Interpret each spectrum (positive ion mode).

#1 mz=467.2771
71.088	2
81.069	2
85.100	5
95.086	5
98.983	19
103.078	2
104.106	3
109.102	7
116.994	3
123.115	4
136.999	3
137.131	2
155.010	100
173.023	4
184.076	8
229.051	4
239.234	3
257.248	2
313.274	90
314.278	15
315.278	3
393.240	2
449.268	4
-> Composition C22H44O8P+; not identified further. Confidence 0.95. RT 426 s.
Peak formulas, by exact mass: m/z 95.086 C7H11+; m/z 98.983 H4O4P+; m/z 109.102 C8H13+; m/z 155.010 C3H8O5P+; m/z 313.274 C19H37O3+

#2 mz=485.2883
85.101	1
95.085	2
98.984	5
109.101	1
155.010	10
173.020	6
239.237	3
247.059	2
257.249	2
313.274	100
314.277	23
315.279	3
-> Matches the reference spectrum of LPG 16:0: C22H45O9P, ion [M+H]+. The spectrum gives chain length, not branching or attachment site. RT 427 s.
Peak formulas, by exact mass: m/z 109.101 C8H13+; m/z 155.010 C3H8O5P+; m/z 173.020 C3H10O6P+; m/z 239.237 C16H31O+; m/z 313.274 C19H37O3+

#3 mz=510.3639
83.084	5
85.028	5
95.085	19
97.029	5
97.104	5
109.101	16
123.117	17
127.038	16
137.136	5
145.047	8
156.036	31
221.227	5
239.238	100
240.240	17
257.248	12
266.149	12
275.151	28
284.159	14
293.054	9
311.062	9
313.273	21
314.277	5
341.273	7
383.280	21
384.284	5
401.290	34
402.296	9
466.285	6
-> Composition C25H52NO9+; not identified further. Confidence 0.97. RT 448 s.
Peak formulas, by exact mass: m/z 85.028 C4H5O2+; m/z 95.085 C7H11+; m/z 97.029 C5H5O2+; m/z 109.101 C8H13+; m/z 123.117 C9H15+; m/z 127.038 C6H7O3+; m/z 221.227 C16H29+; m/z 239.238 C16H31O+; m/z 257.248 C16H33O2+; m/z 275.151 C16H21NO3+•; m/z 313.273 C19H37O3+; m/z 383.280 C22H39O5+; m/z 401.290 C22H41O6+

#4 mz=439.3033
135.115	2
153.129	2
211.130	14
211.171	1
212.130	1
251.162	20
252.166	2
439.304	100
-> Likely formula C23H44O6 ([M+Na]+, ion C23H44NaO6+). Confidence 0.97. RT 449 s.
Peak formulas, by exact mass: m/z 211.130 C10H20NaO3+; m/z 251.162 C13H24NaO3+; m/z 439.304 precursor

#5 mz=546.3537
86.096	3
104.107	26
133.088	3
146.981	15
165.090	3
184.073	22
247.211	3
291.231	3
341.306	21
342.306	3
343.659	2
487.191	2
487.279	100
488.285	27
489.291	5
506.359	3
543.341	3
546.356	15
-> Level 3: C26H54NO7P | [M+Na]+ | LPC 18:0 or isomer. RT 460 s.
Peak formulas, by exact mass: m/z 86.096 C5H12N+; m/z 104.107 C5H14NO+; m/z 146.981 C2H5NaO4P+; m/z 341.306 C21H41O3+; m/z 487.279 C23H45NaO7P+ (loss of C3H9N); m/z 546.356 precursor

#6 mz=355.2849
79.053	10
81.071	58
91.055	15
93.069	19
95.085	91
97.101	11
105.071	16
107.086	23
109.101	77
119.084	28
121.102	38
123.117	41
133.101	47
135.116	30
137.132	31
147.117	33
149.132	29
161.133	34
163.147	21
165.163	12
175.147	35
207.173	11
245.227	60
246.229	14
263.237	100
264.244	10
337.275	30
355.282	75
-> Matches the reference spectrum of MG 18:2: C21H38O4, ion [M+H]+. RT 490 s.
Peak formulas, by exact mass: m/z 79.053 C6H7+; m/z 91.055 C7H7+; m/z 93.069 C7H9+; m/z 95.085 C7H11+; m/z 97.101 C7H13+; m/z 107.086 C8H11+; m/z 109.101 C8H13+; m/z 121.102 C9H13+; m/z 123.117 C9H15+; m/z 133.101 C10H13+; m/z 135.116 C10H15+; m/z 137.132 C10H17+; m/z 147.117 C11H15+; m/z 149.132 C11H17+; m/z 161.133 C12H17+; m/z 163.147 C12H19+; m/z 165.163 C12H21+; m/z 207.173 C14H23O+; m/z 245.227 C18H29+; m/z 263.237 C18H31O+ (loss of C3H8O3); m/z 337.275 C21H37O3+ (loss of H2O); m/z 355.282 precursor

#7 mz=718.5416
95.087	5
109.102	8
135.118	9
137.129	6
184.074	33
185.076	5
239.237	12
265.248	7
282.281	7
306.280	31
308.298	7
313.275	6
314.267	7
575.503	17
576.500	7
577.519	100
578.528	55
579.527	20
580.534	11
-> Composition C39H77NO8P+; not identified further. Likely class: Glycerophospholipids. Confidence 1.00. RT 554 s.
Peak formulas, by exact mass: m/z 109.102 C8H13+; m/z 184.074 C5H15NO4P+; m/z 239.237 C16H31O+; m/z 306.280 C20H36NO+; m/z 313.275 C19H37O3+; m/z 314.267 C18H36NO3+; m/z 575.503 C37H67O4+; m/z 576.500 C36H66NO4+; m/z 577.519 C37H69O4+; m/z 578.528 C33H73NO4P+

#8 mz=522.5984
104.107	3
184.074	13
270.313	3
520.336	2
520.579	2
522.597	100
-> No annotation. RT 572 s.

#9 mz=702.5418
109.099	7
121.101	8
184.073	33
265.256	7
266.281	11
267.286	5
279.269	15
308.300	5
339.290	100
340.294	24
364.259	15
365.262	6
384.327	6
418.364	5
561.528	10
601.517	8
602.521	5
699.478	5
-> Composition C39H77NO7P+; not identified further. Confidence 1.00. RT 582 s.
Peak formulas, by exact mass: m/z 121.101 C9H13+; m/z 184.073 C5H15NO4P+; m/z 279.269 C19H35O+; m/z 339.290 C21H39O3+; m/z 364.259 C18H39NO4P+; m/z 384.327 C26H42NO+; m/z 601.517 C39H69O4+

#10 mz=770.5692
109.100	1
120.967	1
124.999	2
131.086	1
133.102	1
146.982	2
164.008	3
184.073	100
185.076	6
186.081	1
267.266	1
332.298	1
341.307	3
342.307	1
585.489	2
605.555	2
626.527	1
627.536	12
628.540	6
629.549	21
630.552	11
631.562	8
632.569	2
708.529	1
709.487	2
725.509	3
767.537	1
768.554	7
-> Composition C43H81NO8P+; not identified further. Confidence 1.00. RT 582 s.
Peak formulas, by exact mass: m/z 184.073 C5H15NO4P+; m/z 627.536 C41H71O4+; m/z 629.549 C41H73O4+; m/z 631.562 C41H75O4+

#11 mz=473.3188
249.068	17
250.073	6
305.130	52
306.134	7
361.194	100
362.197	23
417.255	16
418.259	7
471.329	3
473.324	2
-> Likely formula C29H45O3P ([M+H]+, ion C29H46O3P+). Likely class: Benzene and substituted derivatives. Confidence 0.94. RT 589 s.
Structure candidates for C29H45O3P [M+H]+, most likely first: CC(C)(C)c1ccc(OP(C)(=O)Oc2ccc(C(C)(C)C)cc2C(C)(C)C)c(C(C)(C)C)c1: 0.25; bis(2,4-ditert-butylphenyl) methyl phosphite, COP(Oc1ccc(C(C)(C)C)cc1C(C)(C)C)Oc1ccc(C(C)(C)C)cc1C(C)(C)C: 0.14; Cc1cc(C(C)(C)C)c(OP(O)Oc2ccc(C(C)(C)C)cc2C(C)(C)C)c(C(C)(C)C)c1: 0.11; not listed: 0.50
Peak formulas, by exact mass: m/z 249.068 C13H14O3P+; m/z 305.130 C17H22O3P+; m/z 361.194 C21H30O3P+; m/z 417.255 C25H38O3P+ (loss of C4H8)

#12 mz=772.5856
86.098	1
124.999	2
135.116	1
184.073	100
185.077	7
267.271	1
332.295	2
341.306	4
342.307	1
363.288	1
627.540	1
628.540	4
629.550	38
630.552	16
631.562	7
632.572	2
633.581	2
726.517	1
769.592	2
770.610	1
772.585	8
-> Composition C43H83NO8P+; not identified further. Confidence 0.99. RT 590 s.
Peak formulas, by exact mass: m/z 184.073 C5H15NO4P+; m/z 629.550 C41H73O4+; m/z 772.585 precursor

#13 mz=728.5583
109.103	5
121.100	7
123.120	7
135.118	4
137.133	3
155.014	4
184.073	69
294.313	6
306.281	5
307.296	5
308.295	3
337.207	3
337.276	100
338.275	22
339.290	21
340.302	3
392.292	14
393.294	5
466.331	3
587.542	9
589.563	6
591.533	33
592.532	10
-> Composition C41H79NO7P+; not identified further. Likely class: Glycerophospholipids. Confidence 1.00. RT 609 s.
Peak formulas, by exact mass: m/z 121.100 C9H13+; m/z 184.073 C5H15NO4P+; m/z 337.276 C24H35N+•; m/z 339.290 C21H39O3+; m/z 392.292 C20H43NO4P+; m/z 587.542 C39H71O3+; m/z 591.533 C38H71O4+; m/z 592.532 C37H70NO4+

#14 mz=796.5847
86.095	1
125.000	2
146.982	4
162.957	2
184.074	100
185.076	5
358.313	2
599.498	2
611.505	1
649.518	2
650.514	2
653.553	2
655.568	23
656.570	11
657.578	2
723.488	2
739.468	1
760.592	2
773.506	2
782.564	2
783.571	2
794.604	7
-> Composition C45H83NO8P+; not identified further. Likely class: Glycerophospholipids. Confidence 1.00. RT 616 s.
Peak formulas, by exact mass: m/z 184.074 C5H15NO4P+; m/z 655.568 C43H75O4+

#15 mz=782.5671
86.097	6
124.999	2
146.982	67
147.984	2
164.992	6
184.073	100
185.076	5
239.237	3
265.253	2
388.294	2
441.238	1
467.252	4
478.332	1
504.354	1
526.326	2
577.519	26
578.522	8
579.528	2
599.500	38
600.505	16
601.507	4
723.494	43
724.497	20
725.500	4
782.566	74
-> Composition C42H82NNaO8P+; not identified further. Likely class: Glycerophospholipids. Confidence 0.97. RT 624 s.
Peak formulas, by exact mass: m/z 86.097 C5H12N+; m/z 146.982 C2H5NaO4P+; m/z 164.992 C2H7NaO5P+; m/z 467.252 C23H41NaO6P+; m/z 577.519 C37H69O4+; m/z 723.494 C39H73NaO8P+ (loss of C3H9N); m/z 782.566 precursor

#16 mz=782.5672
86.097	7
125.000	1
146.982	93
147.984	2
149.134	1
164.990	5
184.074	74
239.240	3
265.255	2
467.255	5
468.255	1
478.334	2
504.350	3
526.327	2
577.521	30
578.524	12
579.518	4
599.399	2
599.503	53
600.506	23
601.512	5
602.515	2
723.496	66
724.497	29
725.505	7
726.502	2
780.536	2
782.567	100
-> Lipid PC 34:1 (C42H82NO8P, [M+Na]+); chains and positions are not fixed. Confidence 0.93. RT 646 s.
Peak formulas, by exact mass: m/z 86.097 C5H12N+; m/z 146.982 C2H5NaO4P+; m/z 723.496 C39H73NaO8P+ (loss of C3H9N); m/z 782.567 precursor

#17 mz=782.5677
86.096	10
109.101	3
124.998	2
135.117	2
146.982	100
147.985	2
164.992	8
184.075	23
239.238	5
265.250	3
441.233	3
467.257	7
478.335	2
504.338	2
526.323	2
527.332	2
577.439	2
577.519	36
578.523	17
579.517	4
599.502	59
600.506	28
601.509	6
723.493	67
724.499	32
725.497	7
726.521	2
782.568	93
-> Likely formula C42H82NO8P ([M+Na]+, ion C42H82NNaO8P+). Confidence 0.96. RT 678 s.
Peak formulas, by exact mass: m/z 86.096 C5H12N+; m/z 146.982 C2H5NaO4P+; m/z 164.992 C2H7NaO5P+; m/z 184.075 C12H10NO+; m/z 239.238 C16H31O+; m/z 577.519 C37H69O4+; m/z 723.493 C39H73NaO8P+ (loss of C3H9N); m/z 782.568 precursor

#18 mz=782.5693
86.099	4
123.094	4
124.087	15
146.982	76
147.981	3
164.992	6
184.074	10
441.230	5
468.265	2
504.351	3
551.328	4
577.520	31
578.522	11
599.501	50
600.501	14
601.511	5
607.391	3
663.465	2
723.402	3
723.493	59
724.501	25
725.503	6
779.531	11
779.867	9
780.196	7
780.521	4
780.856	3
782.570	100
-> Likely formula C42H82NO8P ([M+Na]+, ion C42H82NNaO8P+). Confidence 0.93. RT 710 s.
Peak formulas, by exact mass: m/z 146.982 C2H5NaO4P+; m/z 164.992 C2H7NaO5P+; m/z 577.520 C37H69O4+; m/z 723.493 C39H73NaO8P+ (loss of C3H9N); m/z 782.570 precursor

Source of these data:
Source given for the study: food metagenome
Mass spectrometer: maXis
Preparation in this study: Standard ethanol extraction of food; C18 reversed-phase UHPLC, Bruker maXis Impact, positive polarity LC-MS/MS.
Run details: extract: ethanol; method: C18 RP-UHPLC, maXis Impact, positive LC-MS/MS; material: Spanish_rice_fat_added_in_cooking
Dataset: GFOP - Food - Plate13 complex
MassIVE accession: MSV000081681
